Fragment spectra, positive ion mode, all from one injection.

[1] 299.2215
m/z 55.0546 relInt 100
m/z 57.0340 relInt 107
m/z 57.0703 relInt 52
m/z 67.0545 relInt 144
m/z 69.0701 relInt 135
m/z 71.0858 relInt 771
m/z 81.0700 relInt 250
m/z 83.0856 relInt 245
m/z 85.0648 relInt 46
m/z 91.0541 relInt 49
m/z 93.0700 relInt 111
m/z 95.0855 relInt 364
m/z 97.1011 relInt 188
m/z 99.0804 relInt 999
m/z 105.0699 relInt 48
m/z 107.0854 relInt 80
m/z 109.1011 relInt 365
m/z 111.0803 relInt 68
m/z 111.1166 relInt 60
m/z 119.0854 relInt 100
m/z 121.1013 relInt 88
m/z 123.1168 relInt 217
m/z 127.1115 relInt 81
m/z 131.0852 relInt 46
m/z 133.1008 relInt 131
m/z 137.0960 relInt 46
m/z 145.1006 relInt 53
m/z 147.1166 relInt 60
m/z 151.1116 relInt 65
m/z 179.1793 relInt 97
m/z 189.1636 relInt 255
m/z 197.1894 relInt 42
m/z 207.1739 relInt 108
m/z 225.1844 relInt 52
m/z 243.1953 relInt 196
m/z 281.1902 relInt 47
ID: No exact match. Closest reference: MG 12:0 ([M+H-H2O]+ 257.2111), shifted by +42.0106 (+C2H2O). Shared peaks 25, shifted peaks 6. That gives C17H31O4+. The formula is firmer than the structure. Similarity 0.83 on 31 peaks. RT 317 s.
Assigned peaks: m/z 243.1953 C14H27O3+; m/z 225.1844 C14H25O2+; m/z 151.1116 C10H15O+; m/z 147.1166 C11H15+; m/z 145.1006 C11H13+; m/z 137.0960 C9H13O+; m/z 133.1008 C10H13+; m/z 127.1115 C8H15O+; m/z 123.1168 C9H15+; m/z 121.1013 C9H13+; m/z 119.0854 C9H11+; m/z 111.0803 C7H11O+; m/z 109.1011 C8H13+; m/z 107.0854 C8H11+; m/z 105.0699 C8H9+; m/z 99.0804 C6H11O+; m/z 97.1011 C7H13+; m/z 95.0855 C7H11+; m/z 93.0700 C7H9+; m/z 91.0541 C7H7+; m/z 85.0648 C5H9O+; m/z 83.0856 C6H11+; m/z 81.0700 C6H9+; m/z 71.0858 C5H11+; m/z 69.0701 C5H9+; m/z 67.0545 C5H7+; m/z 57.0703 C4H9+; m/z 57.0340 C3H5O+; m/z 55.0546 C4H7+

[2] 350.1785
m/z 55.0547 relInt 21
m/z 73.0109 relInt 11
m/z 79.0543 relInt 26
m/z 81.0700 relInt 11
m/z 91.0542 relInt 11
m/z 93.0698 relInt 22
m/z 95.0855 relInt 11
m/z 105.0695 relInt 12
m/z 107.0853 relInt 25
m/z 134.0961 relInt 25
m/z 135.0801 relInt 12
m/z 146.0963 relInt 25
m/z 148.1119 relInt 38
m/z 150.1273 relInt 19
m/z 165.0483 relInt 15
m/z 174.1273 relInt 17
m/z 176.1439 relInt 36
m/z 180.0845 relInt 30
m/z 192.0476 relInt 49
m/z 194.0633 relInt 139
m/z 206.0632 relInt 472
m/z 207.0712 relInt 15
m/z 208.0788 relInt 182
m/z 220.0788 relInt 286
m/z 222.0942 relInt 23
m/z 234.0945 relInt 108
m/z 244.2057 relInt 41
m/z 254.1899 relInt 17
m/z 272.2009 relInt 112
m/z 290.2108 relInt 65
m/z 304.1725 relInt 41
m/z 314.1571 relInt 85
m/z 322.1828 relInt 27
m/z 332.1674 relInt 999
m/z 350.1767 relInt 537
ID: Ion C19H28NO3S+, likely [M+H]+ of C19H27NO3S; structure open. RT 319 s.
Assigned peaks: m/z 350.1767 C19H28NO3S+ precursor; m/z 332.1674 C19H26NO2S+; m/z 314.1571 C19H24NOS+; m/z 304.1725 C18H26NOS+; m/z 290.2108 C18H28NO2+; m/z 272.2009 C18H26NO+; m/z 244.2057 C17H26N+; m/z 234.0945 C13H16NOS+; m/z 220.0788 C12H14NOS+; m/z 208.0788 C11H14NOS+; m/z 206.0632 C11H12NOS+; m/z 194.0633 C10H12NOS+; m/z 192.0476 C10H10NOS+

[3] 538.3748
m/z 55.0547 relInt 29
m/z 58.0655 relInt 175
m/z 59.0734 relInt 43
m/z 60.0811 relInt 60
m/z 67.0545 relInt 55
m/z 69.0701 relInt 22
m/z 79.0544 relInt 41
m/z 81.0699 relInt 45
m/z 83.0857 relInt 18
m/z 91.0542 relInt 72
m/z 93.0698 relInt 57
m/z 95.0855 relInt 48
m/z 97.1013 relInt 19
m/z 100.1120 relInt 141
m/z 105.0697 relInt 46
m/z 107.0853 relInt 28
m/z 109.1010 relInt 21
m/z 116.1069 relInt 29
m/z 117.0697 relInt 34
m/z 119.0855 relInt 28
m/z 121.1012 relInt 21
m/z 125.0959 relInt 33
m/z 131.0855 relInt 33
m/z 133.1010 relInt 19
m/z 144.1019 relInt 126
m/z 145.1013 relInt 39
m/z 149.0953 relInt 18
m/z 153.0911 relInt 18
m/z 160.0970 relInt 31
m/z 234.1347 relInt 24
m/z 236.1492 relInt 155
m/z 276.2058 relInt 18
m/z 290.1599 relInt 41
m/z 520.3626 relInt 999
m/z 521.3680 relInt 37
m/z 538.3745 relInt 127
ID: C30H52NO7+ fits the precursor and fragments; [M+H]+ of C30H51NO7. Structure not assigned. RT 321 s.
Assigned peaks: m/z 538.3745 C30H52NO7+ precursor; m/z 520.3626 C30H50NO6+; m/z 290.1599 C13H24NO6+; m/z 236.1492 C10H22NO5+; m/z 144.1019 C7H14NO2+; m/z 105.0697 C8H9+; m/z 100.1120 C6H14N+; m/z 95.0855 C7H11+; m/z 93.0698 C7H9+; m/z 91.0542 C7H7+; m/z 81.0699 C6H9+; m/z 79.0544 C6H7+; m/z 67.0545 C5H7+; m/z 60.0811 C3H10N+; m/z 58.0655 C3H8N+

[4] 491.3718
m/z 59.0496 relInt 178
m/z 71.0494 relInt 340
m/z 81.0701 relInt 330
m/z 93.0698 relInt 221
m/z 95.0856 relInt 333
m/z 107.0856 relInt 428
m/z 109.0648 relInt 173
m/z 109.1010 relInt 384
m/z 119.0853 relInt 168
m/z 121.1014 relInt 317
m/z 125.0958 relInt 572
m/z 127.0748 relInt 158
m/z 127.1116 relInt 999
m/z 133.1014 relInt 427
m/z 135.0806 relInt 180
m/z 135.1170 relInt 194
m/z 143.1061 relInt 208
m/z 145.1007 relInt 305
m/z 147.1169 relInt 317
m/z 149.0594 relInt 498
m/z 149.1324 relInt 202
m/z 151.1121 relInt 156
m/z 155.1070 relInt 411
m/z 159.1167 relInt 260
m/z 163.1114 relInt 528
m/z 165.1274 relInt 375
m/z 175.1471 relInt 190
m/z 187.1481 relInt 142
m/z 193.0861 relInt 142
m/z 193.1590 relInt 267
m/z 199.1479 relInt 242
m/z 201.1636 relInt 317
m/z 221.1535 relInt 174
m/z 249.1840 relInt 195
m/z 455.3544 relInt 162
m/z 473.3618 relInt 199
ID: Composition C30H51O5+; not identified further. Likely class: Prenol lipids. RT 323 s.
Assigned peaks: m/z 473.3618 C30H49O4+; m/z 249.1840 C16H25O2+; m/z 221.1535 C14H21O2+; m/z 201.1636 C15H21+; m/z 199.1479 C15H19+; m/z 193.1590 C13H21O+; m/z 193.0861 C11H13O3+; m/z 187.1481 C14H19+; m/z 175.1471 C13H19+; m/z 165.1274 C11H17O+; m/z 163.1114 C11H15O+; m/z 159.1167 C12H15+; m/z 155.1070 C9H15O2+; m/z 151.1121 C10H15O+; m/z 149.1324 C11H17+; m/z 149.0594 C9H9O2+; m/z 147.1169 C11H15+; m/z 145.1007 C11H13+; m/z 143.1061 C8H15O2+; m/z 135.1170 C10H15+; m/z 135.0806 C9H11O+; m/z 133.1014 C10H13+; m/z 127.1116 C8H15O+; m/z 127.0748 C7H11O2+; m/z 125.0958 C8H13O+; m/z 121.1014 C9H13+; m/z 119.0853 C9H11+; m/z 109.1010 C8H13+; m/z 109.0648 C7H9O+; m/z 107.0856 C8H11+; m/z 95.0856 C7H11+; m/z 93.0698 C7H9+; m/z 81.0701 C6H9+; m/z 71.0494 C4H7O+; m/z 59.0496 C3H7O+

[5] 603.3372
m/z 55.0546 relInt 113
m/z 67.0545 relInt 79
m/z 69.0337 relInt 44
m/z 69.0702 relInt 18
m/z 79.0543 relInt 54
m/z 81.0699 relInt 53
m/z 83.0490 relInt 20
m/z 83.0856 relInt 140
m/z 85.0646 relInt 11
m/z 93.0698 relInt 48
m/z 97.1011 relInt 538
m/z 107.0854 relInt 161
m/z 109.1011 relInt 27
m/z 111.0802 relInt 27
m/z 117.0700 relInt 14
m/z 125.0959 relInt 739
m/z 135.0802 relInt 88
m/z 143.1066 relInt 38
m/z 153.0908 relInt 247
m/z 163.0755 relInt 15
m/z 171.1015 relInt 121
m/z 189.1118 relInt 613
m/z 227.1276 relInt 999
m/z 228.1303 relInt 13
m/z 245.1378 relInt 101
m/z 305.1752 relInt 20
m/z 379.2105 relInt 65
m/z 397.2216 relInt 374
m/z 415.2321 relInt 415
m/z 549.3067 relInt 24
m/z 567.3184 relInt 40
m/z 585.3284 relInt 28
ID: Composition C30H51O12+; not identified further. RT 336 s.
Assigned peaks: m/z 415.2321 C21H35O8+; m/z 397.2216 C21H33O7+; m/z 379.2105 C21H31O6+; m/z 245.1378 C12H21O5+; m/z 227.1276 C12H19O4+; m/z 189.1118 C9H17O4+; m/z 171.1015 C9H15O3+; m/z 153.0908 C9H13O2+; m/z 135.0802 C9H11O+; m/z 125.0959 C8H13O+; m/z 107.0854 C8H11+; m/z 97.1011 C7H13+; m/z 93.0698 C7H9+; m/z 83.0856 C6H11+; m/z 81.0699 C6H9+; m/z 79.0543 C6H7+; m/z 69.0337 C4H5O+; m/z 67.0545 C5H7+; m/z 55.0546 C4H7+

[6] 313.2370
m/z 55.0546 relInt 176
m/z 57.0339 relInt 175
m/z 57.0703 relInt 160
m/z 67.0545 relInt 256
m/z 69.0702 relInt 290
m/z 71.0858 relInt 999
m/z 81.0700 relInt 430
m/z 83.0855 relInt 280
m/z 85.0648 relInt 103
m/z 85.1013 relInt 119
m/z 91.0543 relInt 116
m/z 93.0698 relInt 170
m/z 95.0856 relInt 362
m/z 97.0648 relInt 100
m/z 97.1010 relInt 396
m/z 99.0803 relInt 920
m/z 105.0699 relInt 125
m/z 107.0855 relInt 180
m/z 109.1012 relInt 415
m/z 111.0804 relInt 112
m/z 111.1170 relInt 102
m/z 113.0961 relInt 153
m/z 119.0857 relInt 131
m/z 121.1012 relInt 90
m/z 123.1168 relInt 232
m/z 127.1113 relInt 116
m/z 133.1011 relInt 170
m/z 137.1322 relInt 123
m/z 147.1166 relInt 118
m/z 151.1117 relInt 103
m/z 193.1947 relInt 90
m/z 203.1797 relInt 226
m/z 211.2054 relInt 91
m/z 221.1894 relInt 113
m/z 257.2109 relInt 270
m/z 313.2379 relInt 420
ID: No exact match. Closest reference: MG 16:1 ([M+H-H2O]+ 311.2581), shifted by +1.9793 (+O -CH2). 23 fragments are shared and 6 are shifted. That gives C18H33O4+. The scaffold is a hypothesis. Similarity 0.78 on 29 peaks. RT 337 s.
Assigned peaks: m/z 313.2379 C18H33O4+ precursor; m/z 221.1894 C15H25O+; m/z 151.1117 C10H15O+; m/z 137.1322 C10H17+; m/z 127.1113 C8H15O+; m/z 123.1168 C9H15+; m/z 121.1012 C9H13+; m/z 119.0857 C9H11+; m/z 113.0961 C7H13O+; m/z 111.1170 C8H15+; m/z 111.0804 C7H11O+; m/z 109.1012 C8H13+; m/z 107.0855 C8H11+; m/z 105.0699 C8H9+; m/z 99.0803 C6H11O+; m/z 97.1010 C7H13+; m/z 97.0648 C6H9O+; m/z 95.0856 C7H11+; m/z 93.0698 C7H9+; m/z 85.1013 C6H13+; m/z 85.0648 C5H9O+; m/z 83.0855 C6H11+; m/z 81.0700 C6H9+; m/z 71.0858 C5H11+; m/z 69.0702 C5H9+; m/z 67.0545 C5H7+; m/z 57.0703 C4H9+; m/z 57.0339 C3H5O+; m/z 55.0546 C4H7+

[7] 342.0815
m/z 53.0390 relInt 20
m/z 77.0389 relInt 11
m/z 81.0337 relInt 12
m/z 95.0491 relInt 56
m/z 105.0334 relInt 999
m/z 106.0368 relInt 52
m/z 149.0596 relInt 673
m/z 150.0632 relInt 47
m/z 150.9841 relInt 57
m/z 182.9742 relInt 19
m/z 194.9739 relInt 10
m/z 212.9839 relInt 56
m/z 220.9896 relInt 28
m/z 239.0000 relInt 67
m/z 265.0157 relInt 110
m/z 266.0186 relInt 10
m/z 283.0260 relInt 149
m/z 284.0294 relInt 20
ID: Unknown. RT 351 s.

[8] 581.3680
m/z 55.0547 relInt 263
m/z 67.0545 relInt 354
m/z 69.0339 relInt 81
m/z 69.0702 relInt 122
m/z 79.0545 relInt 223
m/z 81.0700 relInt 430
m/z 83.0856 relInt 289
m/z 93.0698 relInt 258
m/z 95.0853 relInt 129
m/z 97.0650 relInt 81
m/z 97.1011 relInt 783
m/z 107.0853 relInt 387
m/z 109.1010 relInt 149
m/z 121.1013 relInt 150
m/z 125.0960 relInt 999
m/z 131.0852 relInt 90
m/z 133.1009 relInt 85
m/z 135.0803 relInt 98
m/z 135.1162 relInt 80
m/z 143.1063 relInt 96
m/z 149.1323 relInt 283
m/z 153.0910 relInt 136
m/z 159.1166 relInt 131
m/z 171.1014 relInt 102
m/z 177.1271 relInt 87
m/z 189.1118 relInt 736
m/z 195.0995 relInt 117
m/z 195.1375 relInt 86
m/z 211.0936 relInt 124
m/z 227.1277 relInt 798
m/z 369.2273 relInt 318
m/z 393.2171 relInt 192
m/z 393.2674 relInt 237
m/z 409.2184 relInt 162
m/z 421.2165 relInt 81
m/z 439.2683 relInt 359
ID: Composition C32H53O9+; not identified further. RT 356 s.
Assigned peaks: m/z 439.2683 C24H39O7+; m/z 369.2273 C20H33O6+; m/z 227.1277 C12H19O4+; m/z 195.1375 C12H19O2+; m/z 189.1118 C9H17O4+; m/z 177.1271 C12H17O+; m/z 171.1014 C9H15O3+; m/z 159.1166 C12H15+; m/z 153.0910 C9H13O2+; m/z 149.1323 C11H17+; m/z 143.1063 C8H15O2+; m/z 135.1162 C10H15+; m/z 135.0803 C9H11O+; m/z 133.1009 C10H13+; m/z 131.0852 C10H11+; m/z 125.0960 C8H13O+; m/z 121.1013 C9H13+; m/z 109.1010 C8H13+; m/z 107.0853 C8H11+; m/z 97.1011 C7H13+; m/z 97.0650 C6H9O+; m/z 95.0853 C7H11+; m/z 93.0698 C7H9+; m/z 83.0856 C6H11+; m/z 81.0700 C6H9+; m/z 79.0545 C6H7+; m/z 69.0702 C5H9+; m/z 69.0339 C4H5O+; m/z 67.0545 C5H7+; m/z 55.0547 C4H7+

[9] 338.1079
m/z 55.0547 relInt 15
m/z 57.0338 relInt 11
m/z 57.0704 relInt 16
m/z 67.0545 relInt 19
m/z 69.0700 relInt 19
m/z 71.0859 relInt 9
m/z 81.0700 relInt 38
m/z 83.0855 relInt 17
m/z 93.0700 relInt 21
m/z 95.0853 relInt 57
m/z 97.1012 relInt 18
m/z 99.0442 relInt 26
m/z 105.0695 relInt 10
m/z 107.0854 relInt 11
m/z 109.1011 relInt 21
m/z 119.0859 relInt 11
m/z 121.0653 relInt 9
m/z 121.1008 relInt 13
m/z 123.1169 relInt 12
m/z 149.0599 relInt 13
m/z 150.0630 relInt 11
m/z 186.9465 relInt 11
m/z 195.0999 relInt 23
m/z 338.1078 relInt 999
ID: Formula only (level 4): ion C12H20NO10+; adduct uncertain. RT 360 s.
Assigned peaks: m/z 338.1078 C12H20NO10+ precursor; m/z 149.0599 C9H9O2+; m/z 123.1169 C9H15+; m/z 121.1008 C9H13+; m/z 121.0653 C8H9O+; m/z 119.0859 C9H11+; m/z 109.1011 C8H13+; m/z 107.0854 C8H11+; m/z 105.0695 C8H9+; m/z 99.0442 C5H7O2+; m/z 97.1012 C7H13+; m/z 95.0853 C7H11+; m/z 93.0700 C7H9+; m/z 83.0855 C6H11+; m/z 81.0700 C6H9+; m/z 71.0859 C5H11+; m/z 69.0700 C5H9+; m/z 67.0545 C5H7+; m/z 57.0704 C4H9+; m/z 57.0338 C3H5O+; m/z 55.0547 C4H7+

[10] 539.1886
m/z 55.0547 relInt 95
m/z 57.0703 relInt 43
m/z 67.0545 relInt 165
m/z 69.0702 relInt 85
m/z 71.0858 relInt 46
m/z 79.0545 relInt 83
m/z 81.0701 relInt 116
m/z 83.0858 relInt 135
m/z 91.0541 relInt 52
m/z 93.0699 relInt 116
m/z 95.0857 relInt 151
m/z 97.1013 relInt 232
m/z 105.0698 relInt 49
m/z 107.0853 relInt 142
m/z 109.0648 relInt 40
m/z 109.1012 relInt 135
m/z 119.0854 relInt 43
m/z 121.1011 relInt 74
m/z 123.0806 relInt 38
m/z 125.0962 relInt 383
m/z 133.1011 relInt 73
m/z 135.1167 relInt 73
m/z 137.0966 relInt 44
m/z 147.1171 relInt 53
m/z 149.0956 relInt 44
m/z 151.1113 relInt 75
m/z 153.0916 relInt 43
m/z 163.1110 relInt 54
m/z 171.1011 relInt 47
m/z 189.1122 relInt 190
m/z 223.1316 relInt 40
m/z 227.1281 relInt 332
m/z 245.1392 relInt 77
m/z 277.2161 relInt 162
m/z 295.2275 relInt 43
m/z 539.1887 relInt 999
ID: Ion C27H32NaO10+, likely [M+Na]+ of C27H32O10; structure open. Likely class: Benzene and substituted derivatives. This ion alone may not settle the call. RT 377 s.
Assigned peaks: m/z 539.1887 C27H32NaO10+ precursor; m/z 245.1392 C12H21O5+; m/z 227.1281 C12H19O4+; m/z 189.1122 C9H17O4+; m/z 171.1011 C9H15O3+; m/z 163.1110 C11H15O+; m/z 153.0916 C9H13O2+; m/z 151.1113 C10H15O+; m/z 149.0956 C10H13O+; m/z 147.1171 C11H15+; m/z 137.0966 C9H13O+; m/z 135.1167 C10H15+; m/z 133.1011 C10H13+; m/z 125.0962 C8H13O+; m/z 123.0806 C8H11O+; m/z 121.1011 C9H13+; m/z 119.0854 C9H11+; m/z 109.1012 C8H13+; m/z 109.0648 C7H9O+; m/z 107.0853 C8H11+; m/z 105.0698 C8H9+; m/z 97.1013 C7H13+; m/z 95.0857 C7H11+; m/z 93.0699 C7H9+; m/z 91.0541 C7H7+; m/z 83.0858 C6H11+; m/z 81.0701 C6H9+; m/z 79.0545 C6H7+; m/z 71.0858 C5H11+; m/z 69.0702 C5H9+; m/z 67.0545 C5H7+; m/z 57.0703 C4H9+; m/z 55.0547 C4H7+

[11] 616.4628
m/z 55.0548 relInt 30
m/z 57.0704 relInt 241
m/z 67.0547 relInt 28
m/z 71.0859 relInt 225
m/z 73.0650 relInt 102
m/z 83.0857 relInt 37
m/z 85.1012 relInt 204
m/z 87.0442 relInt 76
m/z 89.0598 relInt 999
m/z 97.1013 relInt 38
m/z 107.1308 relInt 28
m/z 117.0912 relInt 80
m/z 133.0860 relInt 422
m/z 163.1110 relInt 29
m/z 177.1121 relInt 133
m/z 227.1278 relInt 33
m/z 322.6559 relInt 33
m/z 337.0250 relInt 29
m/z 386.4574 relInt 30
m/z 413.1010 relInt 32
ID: Ion C30H66NO11+, likely [M+NH4]+ of C30H62O11; structure open. RT 378 s.
Assigned peaks: m/z 177.1121 C8H17O4+; m/z 133.0860 C6H13O3+; m/z 117.0912 C6H13O2+; m/z 89.0598 C4H9O2+; m/z 87.0442 C4H7O2+; m/z 85.1012 C6H13+; m/z 73.0650 C4H9O+; m/z 71.0859 C5H11+; m/z 57.0704 C4H9+
Ranked candidates for C30H62O11 [M+NH4]+: CCCCCCCCCCOCCOCCOCCOCCOCCOCCOCCOCCOCCOCCO, p=46%; other, p=54%

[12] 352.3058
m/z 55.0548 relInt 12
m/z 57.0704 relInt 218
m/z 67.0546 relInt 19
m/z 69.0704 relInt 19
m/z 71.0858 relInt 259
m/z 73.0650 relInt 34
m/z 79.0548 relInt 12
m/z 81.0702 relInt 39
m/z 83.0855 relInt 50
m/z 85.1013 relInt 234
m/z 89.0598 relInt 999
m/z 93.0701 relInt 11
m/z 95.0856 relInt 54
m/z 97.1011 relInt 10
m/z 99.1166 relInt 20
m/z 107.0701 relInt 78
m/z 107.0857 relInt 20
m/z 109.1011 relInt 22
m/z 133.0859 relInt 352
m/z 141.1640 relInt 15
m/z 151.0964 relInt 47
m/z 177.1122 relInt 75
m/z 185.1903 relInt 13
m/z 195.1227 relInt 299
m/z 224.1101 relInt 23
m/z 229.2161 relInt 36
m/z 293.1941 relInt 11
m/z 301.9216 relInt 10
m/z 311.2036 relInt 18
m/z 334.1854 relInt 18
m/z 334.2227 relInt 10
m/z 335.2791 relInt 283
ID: Ion C18H42NO5+, likely [M+NH4]+ of C18H38O5; structure open. Likely class: Organooxygen compounds. RT 379 s.
Assigned peaks: m/z 335.2791 C18H39O5+; m/z 195.1227 C8H19O5+; m/z 151.0964 C6H15O4+; m/z 107.0701 C4H11O3+; m/z 95.0856 C7H11+; m/z 85.1013 C6H13+; m/z 83.0855 C6H11+; m/z 71.0858 C5H11+; m/z 57.0704 C4H9+
Ranked candidates for C18H38O5 [M+NH4]+: 2-[2-[2-(2-decoxyethoxy)ethoxy]ethoxy]ethanol, CCCCCCCCCCOCCOCCOCCOCCO, p=37%; 2-[2-[2-[2-(8-methylnonoxy)ethoxy]ethoxy]ethoxy]ethanol, CC(C)CCCCCCCOCCOCCOCCOCCO, p=5%; other, p=58%

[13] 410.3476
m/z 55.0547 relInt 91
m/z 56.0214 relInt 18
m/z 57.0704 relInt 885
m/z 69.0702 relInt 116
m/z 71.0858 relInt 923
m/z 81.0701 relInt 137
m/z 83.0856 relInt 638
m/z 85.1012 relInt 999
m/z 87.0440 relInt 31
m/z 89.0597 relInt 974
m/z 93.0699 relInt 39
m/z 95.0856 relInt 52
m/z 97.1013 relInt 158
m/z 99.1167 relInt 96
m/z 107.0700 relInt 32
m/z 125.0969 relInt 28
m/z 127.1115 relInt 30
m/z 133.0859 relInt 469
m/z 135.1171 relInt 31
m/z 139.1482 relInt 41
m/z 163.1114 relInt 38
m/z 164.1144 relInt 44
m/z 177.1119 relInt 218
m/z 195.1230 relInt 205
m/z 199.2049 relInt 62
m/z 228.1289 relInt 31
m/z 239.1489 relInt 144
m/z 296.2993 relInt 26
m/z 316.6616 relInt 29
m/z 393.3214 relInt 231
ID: Ion C21H48NO6+, likely [M+NH4]+ of C21H44O6; structure open. Likely class: Organooxygen compounds. RT 383 s.
Assigned peaks: m/z 393.3214 C21H45O6+; m/z 239.1489 C10H23O6+; m/z 199.2049 C13H27O+; m/z 195.1230 C8H19O5+; m/z 139.1482 C10H19+; m/z 99.1167 C7H15+; m/z 97.1013 C7H13+; m/z 95.0856 C7H11+; m/z 85.1012 C6H13+; m/z 83.0856 C6H11+; m/z 81.0701 C6H9+; m/z 71.0858 C5H11+; m/z 69.0702 C5H9+; m/z 57.0704 C4H9+; m/z 55.0547 C4H7+
Ranked candidates for C21H44O6 [M+NH4]+: CCCCCCCCCCOCC(C)OCCOCCOCCOCCO (in silico), p=9%; CCCCCCCCCCOCCCOCCOCCOCCOCCO (in silico), p=5%; other, p=86%

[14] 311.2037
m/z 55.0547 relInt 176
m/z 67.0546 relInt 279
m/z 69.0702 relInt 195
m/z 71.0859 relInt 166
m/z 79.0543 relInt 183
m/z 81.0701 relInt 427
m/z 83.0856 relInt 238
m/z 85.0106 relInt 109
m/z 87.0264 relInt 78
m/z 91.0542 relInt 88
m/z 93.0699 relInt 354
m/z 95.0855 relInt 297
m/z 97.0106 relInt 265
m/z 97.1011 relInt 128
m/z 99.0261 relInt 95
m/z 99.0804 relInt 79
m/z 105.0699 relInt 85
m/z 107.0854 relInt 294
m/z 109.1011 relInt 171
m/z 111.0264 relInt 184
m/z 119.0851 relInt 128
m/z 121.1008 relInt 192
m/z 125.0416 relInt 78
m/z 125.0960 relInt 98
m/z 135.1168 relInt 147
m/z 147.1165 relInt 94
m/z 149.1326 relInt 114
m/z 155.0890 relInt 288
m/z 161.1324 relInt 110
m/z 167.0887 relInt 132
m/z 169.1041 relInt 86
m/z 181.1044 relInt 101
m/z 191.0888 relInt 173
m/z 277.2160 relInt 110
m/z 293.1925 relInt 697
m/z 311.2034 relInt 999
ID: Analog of FA 18:3;O; mass difference +15.9772, +S -O. 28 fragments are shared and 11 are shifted. So [M+H]+ of C18H30O2S. Treat the relationship as a lead only. RT 393 s.
Assigned peaks: m/z 311.2034 C18H31O2S+ precursor; m/z 293.1925 C18H29OS+; m/z 277.2160 C18H29O2+; m/z 181.1044 C11H17S+; m/z 167.0887 C10H15S+; m/z 161.1324 C12H17+; m/z 149.1326 C11H17+; m/z 147.1165 C11H15+; m/z 135.1168 C10H15+; m/z 125.0960 C8H13O+; m/z 125.0416 C7H9S+; m/z 121.1008 C9H13+; m/z 119.0851 C9H11+; m/z 111.0264 C6H7S+; m/z 109.1011 C8H13+; m/z 107.0854 C8H11+; m/z 105.0699 C8H9+; m/z 99.0804 C6H11O+; m/z 99.0261 C5H7S+; m/z 97.1011 C7H13+; m/z 97.0106 C5H5S+; m/z 95.0855 C7H11+; m/z 93.0699 C7H9+; m/z 91.0542 C7H7+; m/z 83.0856 C6H11+; m/z 81.0701 C6H9+; m/z 79.0543 C6H7+; m/z 71.0859 C5H11+; m/z 69.0702 C5H9+; m/z 67.0546 C5H7+; m/z 55.0547 C4H7+

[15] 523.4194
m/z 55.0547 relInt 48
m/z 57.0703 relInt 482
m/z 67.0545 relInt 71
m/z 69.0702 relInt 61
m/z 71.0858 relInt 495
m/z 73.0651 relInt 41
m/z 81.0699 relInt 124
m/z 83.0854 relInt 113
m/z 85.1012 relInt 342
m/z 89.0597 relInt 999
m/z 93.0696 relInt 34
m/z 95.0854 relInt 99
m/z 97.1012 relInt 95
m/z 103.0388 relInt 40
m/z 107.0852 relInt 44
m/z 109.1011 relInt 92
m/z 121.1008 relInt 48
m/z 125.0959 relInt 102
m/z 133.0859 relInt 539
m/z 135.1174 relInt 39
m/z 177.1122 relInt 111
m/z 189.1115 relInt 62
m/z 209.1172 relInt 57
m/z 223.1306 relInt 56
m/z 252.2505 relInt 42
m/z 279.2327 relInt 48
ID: Composition C28H59O8+; not identified further. Likely class: Organooxygen compounds. RT 449 s.
Assigned peaks: m/z 279.2327 C18H31O2+; m/z 209.1172 C12H17O3+; m/z 189.1115 C9H17O4+; m/z 125.0959 C8H13O+; m/z 121.1008 C9H13+; m/z 109.1011 C8H13+; m/z 107.0852 C8H11+; m/z 97.1012 C7H13+; m/z 95.0854 C7H11+; m/z 85.1012 C6H13+; m/z 83.0854 C6H11+; m/z 81.0699 C6H9+; m/z 73.0651 C4H9O+; m/z 71.0858 C5H11+; m/z 69.0702 C5H9+; m/z 67.0545 C5H7+; m/z 57.0703 C4H9+; m/z 55.0547 C4H7+

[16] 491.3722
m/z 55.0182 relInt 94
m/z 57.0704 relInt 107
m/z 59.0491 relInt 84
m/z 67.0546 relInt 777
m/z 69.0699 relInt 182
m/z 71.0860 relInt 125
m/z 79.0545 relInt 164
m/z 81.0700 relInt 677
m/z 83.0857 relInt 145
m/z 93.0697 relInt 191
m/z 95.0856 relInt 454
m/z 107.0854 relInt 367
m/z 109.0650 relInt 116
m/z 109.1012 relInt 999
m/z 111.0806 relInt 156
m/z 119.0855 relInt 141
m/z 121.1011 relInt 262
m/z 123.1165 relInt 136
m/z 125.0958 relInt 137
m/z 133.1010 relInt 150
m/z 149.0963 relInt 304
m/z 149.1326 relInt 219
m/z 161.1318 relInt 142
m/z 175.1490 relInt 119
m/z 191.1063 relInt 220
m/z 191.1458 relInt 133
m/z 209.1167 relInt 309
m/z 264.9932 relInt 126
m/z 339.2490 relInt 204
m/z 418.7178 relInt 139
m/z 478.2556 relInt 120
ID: Composition C30H51O5+; not identified further. RT 452 s.
Assigned peaks: m/z 209.1167 C12H17O3+; m/z 191.1063 C12H15O2+; m/z 175.1490 C13H19+; m/z 161.1318 C12H17+; m/z 149.1326 C11H17+; m/z 149.0963 C10H13O+; m/z 133.1010 C10H13+; m/z 125.0958 C8H13O+; m/z 123.1165 C9H15+; m/z 121.1011 C9H13+; m/z 119.0855 C9H11+; m/z 111.0806 C7H11O+; m/z 109.1012 C8H13+; m/z 109.0650 C7H9O+; m/z 107.0854 C8H11+; m/z 95.0856 C7H11+; m/z 93.0697 C7H9+; m/z 83.0857 C6H11+; m/z 81.0700 C6H9+; m/z 79.0545 C6H7+; m/z 71.0860 C5H11+; m/z 69.0699 C5H9+; m/z 67.0546 C5H7+; m/z 59.0491 C3H7O+; m/z 57.0704 C4H9+; m/z 55.0182 C3H3O+

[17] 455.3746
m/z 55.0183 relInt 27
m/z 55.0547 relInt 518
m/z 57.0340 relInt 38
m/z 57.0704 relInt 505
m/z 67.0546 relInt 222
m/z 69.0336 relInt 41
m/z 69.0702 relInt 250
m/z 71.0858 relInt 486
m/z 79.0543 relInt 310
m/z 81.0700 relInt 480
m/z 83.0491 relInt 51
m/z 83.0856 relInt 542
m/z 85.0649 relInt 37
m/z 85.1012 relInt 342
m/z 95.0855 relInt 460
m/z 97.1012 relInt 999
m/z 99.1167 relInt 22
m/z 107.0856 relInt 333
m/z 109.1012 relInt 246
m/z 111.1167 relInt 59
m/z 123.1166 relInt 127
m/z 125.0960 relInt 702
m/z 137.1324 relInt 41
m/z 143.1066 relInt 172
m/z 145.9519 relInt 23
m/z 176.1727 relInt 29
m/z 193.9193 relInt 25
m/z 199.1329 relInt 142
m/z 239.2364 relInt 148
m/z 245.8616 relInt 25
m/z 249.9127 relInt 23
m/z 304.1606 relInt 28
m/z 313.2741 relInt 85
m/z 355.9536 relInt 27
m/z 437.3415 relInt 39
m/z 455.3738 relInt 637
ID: Level 3: related to the [M+H]+ ion of Bis(2-ethylhexyl) nonanedioate, CCCCC(CC)COC(=O)CCCCCCCC(=O)OCC(CC)CCCC, with +C2H2O (+42.0106 Da). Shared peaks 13, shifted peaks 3. So [M+H]+ of C27H50O5. The link is tentative. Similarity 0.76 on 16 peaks. RT 511 s.
Assigned peaks: m/z 455.3738 C27H51O5+ precursor; m/z 143.1066 C8H15O2+; m/z 125.0960 C8H13O+; m/z 107.0856 C8H11+; m/z 97.1012 C7H13+; m/z 85.0649 C5H9O+; m/z 83.0856 C6H11+; m/z 83.0491 C5H7O+; m/z 81.0700 C6H9+; m/z 79.0543 C6H7+; m/z 71.0858 C5H11+; m/z 69.0702 C5H9+; m/z 69.0336 C4H5O+; m/z 67.0546 C5H7+; m/z 57.0704 C4H9+; m/z 55.0547 C4H7+; m/z 55.0183 C3H3O+

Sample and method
Source given for the study: environmental samples
MS platform: Q Exactive
Study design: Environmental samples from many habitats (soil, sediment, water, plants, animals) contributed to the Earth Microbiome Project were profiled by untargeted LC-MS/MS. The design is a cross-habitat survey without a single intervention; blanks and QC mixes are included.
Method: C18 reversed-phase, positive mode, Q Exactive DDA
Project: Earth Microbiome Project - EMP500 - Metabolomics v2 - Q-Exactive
